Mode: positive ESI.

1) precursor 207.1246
m/z 207.1241 (100) C10H15N4O+ (precursor)
m/z 165.1133 (81) C8H13N4+ loss of C2H2O
m/z 148.0866 (61) C8H10N3+ loss of C2H5NO
m/z 190.0970 (44) C10H12N3O+ loss of NH3
m/z 124.0867 (22) C6H10N3+ loss of C4H5NO
m/z 166.0972 (22) C8H12N3O+ loss of C2H3N
m/z 83.0604 (21) C4H7N2+ loss of C6H8N2O
m/z 149.0708 (16) C8H9N2O+ loss of C2H6N2
m/z 107.0602 (14) C6H7N2+ loss of C4H8N2O
m/z 125.0708 (9) C6H9N2O+ loss of C4H6N2
ID: The ion is C10H15N4O+. tR 461 s.

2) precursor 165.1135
m/z 148.0867 (100) C8H10N3+ loss of NH3
m/z 107.0603 (74) C6H7N2+ loss of C2H6N2
m/z 165.1134 (68) C8H13N4+ (precursor)
m/z 124.0868 (36) C6H10N3+ loss of C2H3N
m/z 83.0604 (35) C4H7N2+ loss of C4H6N2
m/z 123.0917 (5) C7H11N2+ loss of CH2N2
m/z 125.0706 (1)
ID: The ion is C8H13N4+. tR 465 s.

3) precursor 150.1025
m/z 150.1024 (100) C8H12N3+ (precursor)
m/z 110.0838 (21)
m/z 133.0759 (20) C8H9N2+ loss of NH3
m/z 109.0760 (17) C6H9N2+ loss of C2H3N
m/z 110.0600 (5)
m/z 123.0915 (3) C7H11N2+ loss of HCN
m/z 107.0603 (1) C6H7N2+ loss of C2H5N
m/z 92.0494 (1) C6H6N+ loss of C2H6N2
m/z 83.0604 (1)
m/z 82.0652 (1)
ID: The ion is C8H12N3+. tR 462 s.

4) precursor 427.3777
m/z 203.1275 (100) C10H19O4+
m/z 139.1116 (29) C9H15O+
m/z 121.1010 (14) C9H13+
m/z 185.1170 (12) C10H17O3+
m/z 81.0700 (5) C6H9+
m/z 149.0960 (3)
m/z 93.0698 (3)
m/z 97.1011 (2)
m/z 97.0647 (2)
m/z 157.1221 (2)
ID: Ion C26H51O4+, likely [M+H]+ of C26H50O4; structure open. tR 383 s.
Chance of each structure for C26H50O4 [M+H]+: bis (2ethylhexyl) sebacate, CCCCC(CC)COC(=O)CCCCCCCCC(=O)OCC(CC)CCCC, p=0.23; Dioctyl sebacate, CCCCCCCCOC(=O)CCCCCCCCC(=O)OCCCCCCCC, p=0.09; 10-O-(2-ethylhexyl) 1-O-octyl decanedioate, CCCCCCCCOC(=O)CCCCCCCCC(=O)OCC(CC)CCCC, p=0.05; bis(6-methylheptyl) decanedioate, CC(C)CCCCCOC(=O)CCCCCCCCC(=O)OCCCCCC(C)C, p=0.04; other, p=0.59

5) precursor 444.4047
m/z 203.1275 (100) C10H19O4+
m/z 139.1116 (34) C9H15O+
m/z 121.1011 (19) C9H13+
m/z 185.1171 (13) C10H17O3+
m/z 81.0700 (7) C6H9+
m/z 149.0960 (4)
m/z 97.1011 (4)
m/z 93.0699 (3)
m/z 95.0854 (3)
m/z 97.0647 (3)
ID: The ion is C26H54NO4+. tR 383 s.

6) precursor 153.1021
m/z 153.1020 (100) C8H13N2O+ (precursor)
m/z 111.0916 (26) C6H11N2+ loss of C2H2O
m/z 112.0759 (14) C6H10NO+ loss of C2H3N
m/z 111.0663 (11)
m/z 94.0651 (7) C6H8N+ loss of C2H5NO
m/z 135.0915 (7) C8H11N2+ loss of H2O
m/z 110.0842 (6)
m/z 95.0603 (6) C5H7N2+ loss of C3H6O
m/z 125.0820 (4)
m/z 112.1120 (4)
ID: The ion is C8H13N2O+. tR 462 s.

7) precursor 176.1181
m/z 176.1179 (100) C10H14N3+ (precursor)
m/z 135.0914 (7) C8H11N2+ loss of C2H3N
m/z 136.0992 (5) C8H12N2+•
m/z 159.0656 (4)
m/z 134.0711 (3) C7H8N3+ loss of C3H6
m/z 135.0661 (3)
m/z 161.0942 (3) C9H11N3+•
m/z 148.0868 (2) C8H10N3+ loss of C2H4
m/z 159.0915 (2) C10H11N2+ loss of NH3
m/z 149.1073 (2) C9H13N2+ loss of HCN
ID: The ion is C10H14N3+. tR 461 s.

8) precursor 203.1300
m/z 203.1302 (100) C11H15N4+ (precursor)
m/z 186.1025 (16) C11H12N3+ loss of NH3
m/z 162.1024 (12) C9H12N3+ loss of C2H3N
m/z 121.0760 (4) C7H9N2+ loss of C4H6N2
m/z 161.1072 (4) C10H13N2+ loss of CH2N2
m/z 163.0867 (3)
m/z 163.1098 (3) C9H13N3+•
m/z 145.0757 (3) C9H9N2+ loss of C2H6N2
m/z 123.0784 (2) C6H9N3+•
m/z 161.0814 (2) C8H9N4+ loss of C3H6
ID: Ion formula probably C11H15N4+. tR 462 s.

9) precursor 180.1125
m/z 180.1125 (100) C9H14N3O+ (precursor)
m/z 138.1024 (59) C7H12N3+ loss of C2H2O
m/z 121.0759 (20) C7H9N2+ loss of C2H5NO
m/z 162.1024 (14) C9H12N3+ loss of H2O
m/z 163.0863 (14) C9H11N2O+ loss of NH3
m/z 139.0860 (10) C7H11N2O+ loss of C2H3N
m/z 97.0760 (9) C5H9N2+ loss of C4H5NO
m/z 135.0914 (7) C8H11N2+ loss of CH3NO
m/z 139.0971 (5)
m/z 124.0865 (5) C6H10N3+ loss of C3H4O
ID: Ion C9H14N3O+, likely [M+H]+ of C9H13N3O; structure open. tR 460 s.

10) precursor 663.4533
m/z 495.2651 (100) C30H40O4P+ loss of C12H24
m/z 551.3276 (60) C34H48O4P+ loss of C8H16
m/z 439.2029 (57) C26H32O4P+
m/z 383.1408 (41) C22H24O4P+
m/z 607.3909 (32) C38H56O4P+ loss of C4H8
m/z 327.0781 (26)
m/z 663.4504 (8) C42H64O4P+ (precursor)
m/z 258.8932 (2)
m/z 512.2080 (1)
m/z 483.3419 (1)
ID: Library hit: Tris(2,4-di-tert-butylphenyl)phosphate; C42H63O4P; [M+H]+; CC(C)(C)c1ccc(OP(=O)(Oc2ccc(C(C)(C)C)cc2C(C)(C)C)Oc2ccc(C(C)(C)C)cc2C(C)(C)C)c(C(C)(C)C)c1. tR 452 s.

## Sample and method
Sample origin: Pseudomonas
MS platform: Q Exactive
Fraction: 11
Dataset: Fractions Pseudomonas
Accession: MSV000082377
